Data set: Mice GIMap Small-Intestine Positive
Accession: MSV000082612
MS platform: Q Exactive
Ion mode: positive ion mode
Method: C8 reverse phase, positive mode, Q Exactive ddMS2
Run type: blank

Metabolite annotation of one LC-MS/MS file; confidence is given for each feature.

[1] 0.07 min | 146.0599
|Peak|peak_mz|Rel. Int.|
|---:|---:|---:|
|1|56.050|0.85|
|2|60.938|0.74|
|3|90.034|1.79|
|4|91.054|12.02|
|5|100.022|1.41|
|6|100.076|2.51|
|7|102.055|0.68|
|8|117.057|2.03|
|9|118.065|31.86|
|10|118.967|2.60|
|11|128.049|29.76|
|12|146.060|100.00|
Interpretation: Ion formula C9H8NO+; adduct and structure open. Confidence 1.00.
Peaks:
- 146.060 = C9H8NO+ precursor
- 128.049 = C9H6N+
- 118.065 = C8H8N+
- 91.054 = C7H7+
- 90.034 = C6H4N+

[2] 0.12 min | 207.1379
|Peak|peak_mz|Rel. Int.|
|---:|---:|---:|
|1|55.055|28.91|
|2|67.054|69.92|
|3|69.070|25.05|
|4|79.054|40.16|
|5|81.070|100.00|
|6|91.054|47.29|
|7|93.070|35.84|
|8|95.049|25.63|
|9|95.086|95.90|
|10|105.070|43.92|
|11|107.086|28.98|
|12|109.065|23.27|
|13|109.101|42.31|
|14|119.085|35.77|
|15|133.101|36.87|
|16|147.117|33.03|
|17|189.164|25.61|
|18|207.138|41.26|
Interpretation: Ion formula C13H19O2+; adduct and structure open. Confidence 0.99.
Peaks:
- 207.138 = C13H19O2+ precursor
- 147.117 = C11H15+
- 133.101 = C10H13+
- 119.085 = C9H11+
- 109.101 = C8H13+
- 109.065 = C7H9O+
- 107.086 = C8H11+
- 105.070 = C8H9+
- 95.086 = C7H11+
- 95.049 = C6H7O+
- 93.070 = C7H9+
- 91.054 = C7H7+
- 81.070 = C6H9+
- 79.054 = C6H7+
- 69.070 = C5H9+
- 67.054 = C5H7+
- 55.055 = C4H7+

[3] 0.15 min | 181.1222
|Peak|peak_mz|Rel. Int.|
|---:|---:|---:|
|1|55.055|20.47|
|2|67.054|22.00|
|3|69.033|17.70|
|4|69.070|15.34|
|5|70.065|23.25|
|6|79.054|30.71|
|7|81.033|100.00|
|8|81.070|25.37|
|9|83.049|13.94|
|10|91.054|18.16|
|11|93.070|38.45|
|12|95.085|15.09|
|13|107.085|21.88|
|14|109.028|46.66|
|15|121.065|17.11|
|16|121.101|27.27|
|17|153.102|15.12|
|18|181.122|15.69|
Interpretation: Level 4: C11H17O2+.
Peaks:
- 181.122 = C11H17O2+ precursor
- 121.101 = C9H13+
- 121.065 = C8H9O+
- 109.028 = C6H5O2+
- 107.085 = C8H11+
- 95.085 = C7H11+
- 93.070 = C7H9+
- 91.054 = C7H7+
- 83.049 = C5H7O+
- 81.070 = C6H9+
- 81.033 = C5H5O+
- 79.054 = C6H7+
- 69.070 = C5H9+
- 69.033 = C4H5O+
- 67.054 = C5H7+
- 55.055 = C4H7+

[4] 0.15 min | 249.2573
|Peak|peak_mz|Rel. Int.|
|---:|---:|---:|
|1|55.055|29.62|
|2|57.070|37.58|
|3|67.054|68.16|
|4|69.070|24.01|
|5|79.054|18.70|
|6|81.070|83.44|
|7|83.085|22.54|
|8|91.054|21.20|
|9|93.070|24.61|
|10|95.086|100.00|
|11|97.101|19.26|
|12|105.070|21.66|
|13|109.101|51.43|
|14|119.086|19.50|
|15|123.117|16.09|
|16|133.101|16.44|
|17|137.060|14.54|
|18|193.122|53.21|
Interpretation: Ion formula C18H33+; adduct and structure open. Confidence 1.00.
Peaks:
- 123.117 = C9H15+
- 109.101 = C8H13+
- 97.101 = C7H13+
- 95.086 = C7H11+
- 93.070 = C7H9+
- 83.085 = C6H11+
- 81.070 = C6H9+
- 79.054 = C6H7+
- 69.070 = C5H9+
- 67.054 = C5H7+
- 57.070 = C4H9+
- 55.055 = C4H7+

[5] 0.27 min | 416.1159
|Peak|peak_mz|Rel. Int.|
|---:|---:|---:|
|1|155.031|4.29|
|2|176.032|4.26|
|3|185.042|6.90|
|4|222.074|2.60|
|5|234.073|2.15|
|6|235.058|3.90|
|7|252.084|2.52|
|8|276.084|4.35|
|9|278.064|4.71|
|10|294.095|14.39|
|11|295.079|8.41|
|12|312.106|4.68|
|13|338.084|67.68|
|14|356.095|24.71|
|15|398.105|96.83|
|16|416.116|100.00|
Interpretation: C15H23NNaO11+; most likely C15H23NO11 as [M+Na]+. No structure assigned. Confidence 0.95.
Candidates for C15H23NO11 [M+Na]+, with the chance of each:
- CC(=O)NC1C(O)CC(O)(C(=O)O)OC1C(O)C(COC(C)=O)OC(C)=O, p=8%
- CC(=O)NC1C(O)CC(O)(C(=O)O)OC1C(OC(C)=O)C(O)COC(C)=O, p=8%
- other, p=84%
Peaks:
- 416.116 = C15H23NNaO11+ precursor
- 398.105 = C15H21NNaO10+
- 356.095 = C13H19NNaO9+
- 338.084 = C13H17NNaO8+
- 312.106 = C12H19NNaO7+
- 295.079 = C12H16NaO7+
- 294.095 = C12H17NNaO6+
- 278.064 = C11H13NNaO6+
- 276.084 = C12H15NNaO5+
- 235.058 = C10H12NaO5+
- 185.042 = C6H10NaO5+
- 176.032 = C7H7NNaO3+
- 155.031 = C5H8NaO4+

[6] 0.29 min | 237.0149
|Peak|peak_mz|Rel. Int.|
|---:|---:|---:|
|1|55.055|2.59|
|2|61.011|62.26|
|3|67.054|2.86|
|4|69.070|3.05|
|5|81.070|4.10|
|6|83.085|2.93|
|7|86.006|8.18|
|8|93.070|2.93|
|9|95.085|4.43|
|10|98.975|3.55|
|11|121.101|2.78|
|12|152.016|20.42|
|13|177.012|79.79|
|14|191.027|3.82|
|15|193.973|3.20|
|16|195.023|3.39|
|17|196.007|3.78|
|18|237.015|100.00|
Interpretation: C10H9N2OS2+; most likely C10H8N2OS2 as [M+H]+. No structure assigned. Likely class: Benzothiazoles. Confidence 0.98.
Candidates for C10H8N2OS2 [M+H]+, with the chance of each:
- 2-(4,5-dihydro-1,3-thiazol-2-yl)-1,3-benzothiazol-6-ol, Oc1ccc2nc(C3=NCCS3)sc2c1, p=21%
- 2-(4,5-dihydro-1,3-thiazol-2-yl)-1,3-benzothiazol-4-ol, Oc1cccc2sc(C3=NCCS3)nc12, p=5%
- 2-(4,5-dihydro-1,3-thiazol-2-yl)-1,2-benzothiazol-3-one, O=c1c2ccccc2sn1C1=NCCS1, p=5%
- Oc1cccc2nc(C3=NCCS3)sc12 (in silico), p=3%
- other, p=66%
Peaks:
- 237.015 = C10H9N2OS2+ precursor
- 191.027 = C9H7N2OS+
- 177.012 = C8H5N2OS+
- 152.016 = C7H6NOS+
- 86.006 = C3H4NS+
- 61.011 = C2H5S+

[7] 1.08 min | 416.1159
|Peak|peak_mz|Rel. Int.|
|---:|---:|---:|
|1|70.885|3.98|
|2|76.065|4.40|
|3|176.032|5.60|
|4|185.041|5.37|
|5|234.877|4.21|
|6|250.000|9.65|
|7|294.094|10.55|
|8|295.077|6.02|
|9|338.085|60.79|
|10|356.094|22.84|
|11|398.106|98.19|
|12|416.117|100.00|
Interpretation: C15H23NNaO11+; most likely C15H23NO11 as [M+Na]+. No structure assigned. Confidence 0.95.
Candidates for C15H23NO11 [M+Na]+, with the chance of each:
- CC(=O)NC1C(O)CC(O)(C(=O)O)OC1C(O)C(COC(C)=O)OC(C)=O, p=11%
- CC(=O)NC1C(O)CC(O)(C(=O)O)OC1C(OC(C)=O)C(O)COC(C)=O, p=10%
- other, p=79%
Peaks:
- 416.117 = C15H23NNaO11+ precursor
- 398.106 = C15H21NNaO10+
- 356.094 = C13H19NNaO9+
- 338.085 = C13H17NNaO8+
- 294.094 = C12H17NNaO6+
- 176.032 = C7H7NNaO3+

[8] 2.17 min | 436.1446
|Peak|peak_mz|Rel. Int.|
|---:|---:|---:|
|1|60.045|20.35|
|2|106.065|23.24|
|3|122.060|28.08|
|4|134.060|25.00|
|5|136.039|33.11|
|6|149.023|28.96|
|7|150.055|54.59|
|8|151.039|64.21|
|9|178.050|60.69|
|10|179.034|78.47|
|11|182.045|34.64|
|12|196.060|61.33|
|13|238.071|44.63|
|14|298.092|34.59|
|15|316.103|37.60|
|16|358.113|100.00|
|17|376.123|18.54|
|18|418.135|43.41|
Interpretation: Ion formula C17H26NO12+; adduct and structure open. Confidence 1.00.
Peaks:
- 418.135 = C17H24NO11+
- 376.123 = C15H22NO10+
- 358.113 = C15H20NO9+
- 316.103 = C13H18NO8+
- 298.092 = C13H16NO7+
- 238.071 = C11H12NO5+
- 196.060 = C9H10NO4+
- 182.045 = C8H8NO4+
- 179.034 = C9H7O4+
- 178.050 = C9H8NO3+
- 151.039 = C8H7O3+
- 150.055 = C8H8NO2+
- 149.023 = C8H5O3+
- 136.039 = C7H6NO2+
- 134.060 = C8H8NO+
- 122.060 = C7H8NO+
- 106.065 = C7H8N+
- 60.045 = C2H6NO+

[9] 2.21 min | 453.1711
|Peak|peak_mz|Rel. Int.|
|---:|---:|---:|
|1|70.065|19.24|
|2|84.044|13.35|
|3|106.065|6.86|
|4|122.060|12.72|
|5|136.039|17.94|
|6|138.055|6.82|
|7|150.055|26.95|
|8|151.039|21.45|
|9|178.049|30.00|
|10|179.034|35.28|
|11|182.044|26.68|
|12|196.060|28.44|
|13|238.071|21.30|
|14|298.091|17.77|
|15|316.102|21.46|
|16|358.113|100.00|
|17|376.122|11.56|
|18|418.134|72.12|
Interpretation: Ion formula C17H29N2O12+; adduct and structure open. Another ion of the same compound would help confirm this. Confidence 0.93.
Peaks:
- 418.134 = C17H24NO11+
- 358.113 = C15H20NO9+
- 316.102 = C13H18NO8+
- 238.071 = C11H12NO5+
- 196.060 = C9H10NO4+
- 182.044 = C8H8NO4+
- 179.034 = C9H7O4+
- 178.049 = C9H8NO3+
- 151.039 = C8H7O3+
- 150.055 = C8H8NO2+
- 138.055 = C7H8NO2+
- 136.039 = C7H6NO2+
- 122.060 = C7H8NO+
- 106.065 = C7H8N+
- 84.044 = C4H6NO+
- 70.065 = C4H8N+

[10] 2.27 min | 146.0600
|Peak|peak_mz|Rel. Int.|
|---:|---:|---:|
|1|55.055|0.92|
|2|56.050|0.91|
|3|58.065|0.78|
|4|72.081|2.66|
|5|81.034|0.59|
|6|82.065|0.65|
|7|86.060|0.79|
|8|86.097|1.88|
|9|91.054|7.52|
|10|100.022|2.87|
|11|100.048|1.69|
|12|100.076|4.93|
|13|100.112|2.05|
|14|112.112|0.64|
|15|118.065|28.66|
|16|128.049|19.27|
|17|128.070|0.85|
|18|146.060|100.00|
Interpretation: Ion formula C9H8NO+; adduct and structure open. Confidence 1.00.
Peaks:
- 146.060 = C9H8NO+ precursor
- 128.049 = C9H6N+
- 118.065 = C8H8N+
- 91.054 = C7H7+

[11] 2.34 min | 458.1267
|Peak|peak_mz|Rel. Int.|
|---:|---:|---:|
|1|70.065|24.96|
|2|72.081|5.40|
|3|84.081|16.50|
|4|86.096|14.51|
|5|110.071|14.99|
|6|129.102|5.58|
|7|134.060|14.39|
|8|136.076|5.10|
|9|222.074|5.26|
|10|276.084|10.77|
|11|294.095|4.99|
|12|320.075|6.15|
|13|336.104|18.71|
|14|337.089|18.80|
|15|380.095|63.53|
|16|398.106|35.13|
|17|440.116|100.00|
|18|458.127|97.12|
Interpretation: C17H25NNaO12+; most likely C17H25NO12 as [M+Na]+. No structure assigned. Confidence 0.96.
Candidates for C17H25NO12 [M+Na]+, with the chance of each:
- CC(=O)NC1C(OC(C)=O)CC(O)(C(=O)O)OC1C(O)C(COC(C)=O)OC(C)=O, p=11%
- CC(=O)NC1C(OC(C)=O)CC(O)(C(=O)O)OC1C(OC(C)=O)C(O)COC(C)=O, p=7%
- CC(=O)NC1C(O)CC(O)(C(=O)O)OC1C(OC(C)=O)C(COC(C)=O)OC(C)=O, p=6%
- other, p=76%
Peaks:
- 458.127 = C17H25NNaO12+ precursor
- 440.116 = C17H23NNaO11+
- 398.106 = C15H21NNaO10+
- 380.095 = C15H19NNaO9+
- 337.089 = C14H18NaO8+
- 336.104 = C14H19NNaO7+
- 320.075 = C15H14NO7+
- 294.095 = C12H17NNaO6+
- 276.084 = C12H15NNaO5+
- 222.074 = C9H13NNaO4+
- 136.076 = C8H10NO+
- 134.060 = C8H8NO+
- 86.096 = C5H12N+
- 84.081 = C5H10N+
- 72.081 = C4H10N+
- 70.065 = C4H8N+

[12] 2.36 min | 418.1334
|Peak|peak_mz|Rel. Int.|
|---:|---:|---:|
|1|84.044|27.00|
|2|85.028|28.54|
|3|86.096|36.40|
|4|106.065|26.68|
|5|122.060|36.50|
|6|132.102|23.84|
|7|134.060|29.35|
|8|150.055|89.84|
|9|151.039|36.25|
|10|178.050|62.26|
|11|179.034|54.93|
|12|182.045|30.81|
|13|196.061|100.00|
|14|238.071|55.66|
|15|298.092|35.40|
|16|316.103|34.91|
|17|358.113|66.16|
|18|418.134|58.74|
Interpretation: Ion formula C17H24NO11+; adduct and structure open. Confidence 0.99.
Candidates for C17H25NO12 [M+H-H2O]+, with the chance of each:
- CC(=O)NC1C(O)CC(O)(C(=O)O)OC1C(OC(C)=O)C(COC(C)=O)OC(C)=O, p=4%
- CC(=O)NC1C(OC(C)=O)CC(O)(C(=O)O)OC1C(OC(C)=O)C(O)COC(C)=O, p=4%
- CC(=O)NC1C(OC(C)=O)CC(O)(C(=O)O)OC1C(O)C(COC(C)=O)OC(C)=O, p=3%
- other, p=89%
Peaks:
- 418.134 = C17H24NO11+ precursor
- 358.113 = C15H20NO9+
- 316.103 = C13H18NO8+
- 298.092 = C13H16NO7+
- 238.071 = C11H12NO5+
- 196.061 = C9H10NO4+
- 182.045 = C8H8NO4+
- 179.034 = C9H7O4+
- 178.050 = C9H8NO3+
- 151.039 = C8H7O3+
- 150.055 = C8H8NO2+
- 134.060 = C8H8NO+
- 132.102 = C6H14NO2+
- 122.060 = C7H8NO+
- 106.065 = C7H8N+
- 86.096 = C5H12N+
- 85.028 = C4H5O2+
- 84.044 = C4H6NO+

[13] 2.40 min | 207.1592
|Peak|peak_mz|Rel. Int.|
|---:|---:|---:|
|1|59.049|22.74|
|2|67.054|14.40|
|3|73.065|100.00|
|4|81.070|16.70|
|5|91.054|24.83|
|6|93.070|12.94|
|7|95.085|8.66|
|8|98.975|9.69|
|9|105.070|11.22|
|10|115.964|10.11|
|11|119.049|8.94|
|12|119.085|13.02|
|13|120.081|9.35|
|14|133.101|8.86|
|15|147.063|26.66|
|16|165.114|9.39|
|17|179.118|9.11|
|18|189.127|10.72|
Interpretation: C10H23O4+; most likely C10H22O4 as [M+H]+. No structure assigned. Confidence 0.94.
Peaks:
- 119.085 = C9H11+
- 105.070 = C8H9+
- 95.085 = C7H11+
- 93.070 = C7H9+
- 91.054 = C7H7+
- 81.070 = C6H9+
- 73.065 = C4H9O+
- 67.054 = C5H7+
- 59.049 = C3H7O+

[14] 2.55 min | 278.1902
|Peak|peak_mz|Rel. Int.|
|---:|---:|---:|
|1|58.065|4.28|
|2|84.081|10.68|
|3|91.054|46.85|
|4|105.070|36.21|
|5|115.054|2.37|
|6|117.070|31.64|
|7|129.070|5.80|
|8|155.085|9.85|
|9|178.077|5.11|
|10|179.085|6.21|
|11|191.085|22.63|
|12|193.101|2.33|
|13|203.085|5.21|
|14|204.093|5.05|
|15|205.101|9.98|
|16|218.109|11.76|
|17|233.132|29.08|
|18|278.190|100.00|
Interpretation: Neutral formula C20H23N ([M+H]+); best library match Amitriptyline, SMILES CN(C)CCC=C1c2ccccc2CCc2ccccc21. No standard was run, so an isomer is possible.
Peaks:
- 278.190 = C20H24N+ precursor
- 233.132 = C18H17+
- 218.109 = C17H14+•
- 205.101 = C16H13+ (*C=C1c2ccccc2CCc2ccccc21)
- 204.093 = C16H12+•
- 193.101 = C15H13+
- 191.085 = C15H11+
- 179.085 = C14H11+
- 178.077 = C14H10+•
- 155.085 = C12H11+
- 129.070 = C10H9+
- 117.070 = C9H9+
- 115.054 = C9H7+
- 105.070 = C8H9+
- 91.054 = C7H7+ benzyl/tropylium
- 84.081 = C5H10N+
- 58.065 = C3H8N+ dimethyliminium

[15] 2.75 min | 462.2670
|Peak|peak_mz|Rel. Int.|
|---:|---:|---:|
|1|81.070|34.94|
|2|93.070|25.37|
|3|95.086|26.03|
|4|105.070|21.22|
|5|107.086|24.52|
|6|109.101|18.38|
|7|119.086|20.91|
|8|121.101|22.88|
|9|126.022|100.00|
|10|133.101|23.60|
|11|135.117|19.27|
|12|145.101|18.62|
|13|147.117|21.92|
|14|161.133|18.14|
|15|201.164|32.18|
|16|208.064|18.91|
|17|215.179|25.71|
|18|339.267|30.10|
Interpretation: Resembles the [M+H-2H2O]+ spectrum of (((7a,12b)-7,12-dihydroxy-24-oxocholan-24-yl)amino)ethanesulfonic acid (CC(CCC(=O)NCCS(=O)(=O)O)C1CCC2C3C(O)CC4CCCCC4(C)C3CC(O)C12C, m/z 464.2829); the precursor differs by -H2. Ion formula C26H40NO4S+.
Peaks:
- 339.267 = C24H35O+
- 215.179 = C16H23+
- 208.064 = C7H14NO4S+
- 201.164 = C15H21+
- 161.133 = C12H17+
- 147.117 = C11H15+
- 145.101 = C11H13+
- 135.117 = C10H15+
- 133.101 = C10H13+
- 126.022 = C2H8NO3S+
- 121.101 = C9H13+
- 119.086 = C9H11+
- 109.101 = C8H13+
- 107.086 = C8H11+
- 105.070 = C8H9+
- 95.086 = C7H11+
- 93.070 = C7H9+
- 81.070 = C6H9+

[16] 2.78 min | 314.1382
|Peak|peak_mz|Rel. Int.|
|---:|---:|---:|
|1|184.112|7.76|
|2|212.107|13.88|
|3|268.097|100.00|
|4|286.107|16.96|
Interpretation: [M+H]+ of C18H19NO4: Coumarin 314, CCOC(=O)c1cc2cc3c4c(c2oc1=O)CCCN4CCC3. Likely class: Coumarins and derivatives. Confidence 0.90.
Candidates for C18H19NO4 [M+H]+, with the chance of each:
- Coumarin 314, CCOC(=O)c1cc2cc3c4c(c2oc1=O)CCCN4CCC3, p=90%
- other, p=10%
Peaks:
- 286.107 = C16H16NO4+
- 268.097 = C16H14NO3+
- 212.107 = C14H14NO+
- 184.112 = C13H14N+

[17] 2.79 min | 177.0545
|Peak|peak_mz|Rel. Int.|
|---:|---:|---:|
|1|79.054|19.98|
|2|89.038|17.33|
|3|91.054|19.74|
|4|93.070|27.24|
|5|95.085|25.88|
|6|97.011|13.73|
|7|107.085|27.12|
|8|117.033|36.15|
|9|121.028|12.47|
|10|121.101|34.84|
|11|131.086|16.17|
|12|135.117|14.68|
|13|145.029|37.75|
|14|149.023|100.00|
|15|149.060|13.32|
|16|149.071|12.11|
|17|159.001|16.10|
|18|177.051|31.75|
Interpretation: Ion formula C10H9O3+; adduct and structure open. Confidence 0.96.
Candidates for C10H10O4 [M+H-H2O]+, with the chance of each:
- Monoethyl phthalate, CCOC(=O)c1ccccc1C(=O)O, p=17%
- other, p=83%
Peaks:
- 149.060 = C9H9O2+
- 149.023 = C8H5O3+
- 145.029 = C9H5O2+
- 121.028 = C7H5O2+
- 117.033 = C8H5O+
- 93.070 = C7H9+
- 91.054 = C7H7+
- 89.038 = C7H5+
- 79.054 = C6H7+

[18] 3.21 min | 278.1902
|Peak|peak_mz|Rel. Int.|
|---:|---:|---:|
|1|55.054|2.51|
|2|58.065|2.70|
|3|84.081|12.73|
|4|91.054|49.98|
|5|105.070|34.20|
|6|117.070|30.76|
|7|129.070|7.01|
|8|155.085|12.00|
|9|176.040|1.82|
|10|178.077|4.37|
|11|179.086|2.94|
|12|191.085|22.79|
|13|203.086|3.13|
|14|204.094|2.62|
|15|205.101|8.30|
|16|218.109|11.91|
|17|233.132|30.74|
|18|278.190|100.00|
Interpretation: [M+H]+, C20H23N, CN(C)CCC=C1c2ccccc2CCc2ccccc21, Amitriptyline [level 2]. Class: Benzenoids / Dibenzocycloheptenes.
Peaks:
- 278.190 = C20H24N+ precursor
- 233.132 = C18H17+
- 218.109 = C17H14+•
- 205.101 = C16H13+ (*C=C1c2ccccc2CCc2ccccc21)
- 191.085 = C15H11+
- 179.086 = C14H11+
- 155.085 = C12H11+
- 129.070 = C10H9+
- 117.070 = C9H9+
- 105.070 = C8H9+
- 91.054 = C7H7+ benzyl/tropylium
- 84.081 = C5H10N+
- 58.065 = C3H8N+ dimethyliminium

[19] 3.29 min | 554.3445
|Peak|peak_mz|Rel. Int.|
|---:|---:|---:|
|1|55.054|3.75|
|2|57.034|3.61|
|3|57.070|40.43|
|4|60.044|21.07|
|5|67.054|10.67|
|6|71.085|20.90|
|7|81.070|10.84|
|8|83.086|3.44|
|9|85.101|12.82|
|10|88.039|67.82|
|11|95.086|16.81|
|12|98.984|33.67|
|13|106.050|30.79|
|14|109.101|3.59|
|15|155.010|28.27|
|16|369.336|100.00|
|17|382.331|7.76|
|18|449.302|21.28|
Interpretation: [M+H]+ of LPS 20:0, C26H52NO9P. Confidence 0.95.
Peaks:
- 449.302 = C23H46O6P+
- 382.331 = C23H44NO3+
- 369.336 = C23H45O3+
- 155.010 = C3H8O5P+
- 106.050 = C3H8NO3+
- 98.984 = H4O4P+
- 95.086 = C7H11+
- 88.039 = C3H6NO2+
- 85.101 = C6H13+
- 81.070 = C6H9+
- 71.085 = C5H11+
- 67.054 = C5H7+
- 60.044 = C2H6NO+
- 57.070 = C4H9+

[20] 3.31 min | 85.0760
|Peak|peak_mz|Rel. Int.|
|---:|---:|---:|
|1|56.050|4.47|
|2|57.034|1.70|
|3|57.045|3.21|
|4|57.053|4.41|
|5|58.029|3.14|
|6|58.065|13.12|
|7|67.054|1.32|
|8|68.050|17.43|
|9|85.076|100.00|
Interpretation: Ion formula C4H9N2+; adduct and structure open. May be an in-source fragment. Confidence 0.98.
Peaks:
- 85.076 = C4H9N2+ precursor
- 68.050 = C4H6N+
- 58.065 = C3H8N+
- 57.045 = C2H5N2+
- 56.050 = C3H6N+
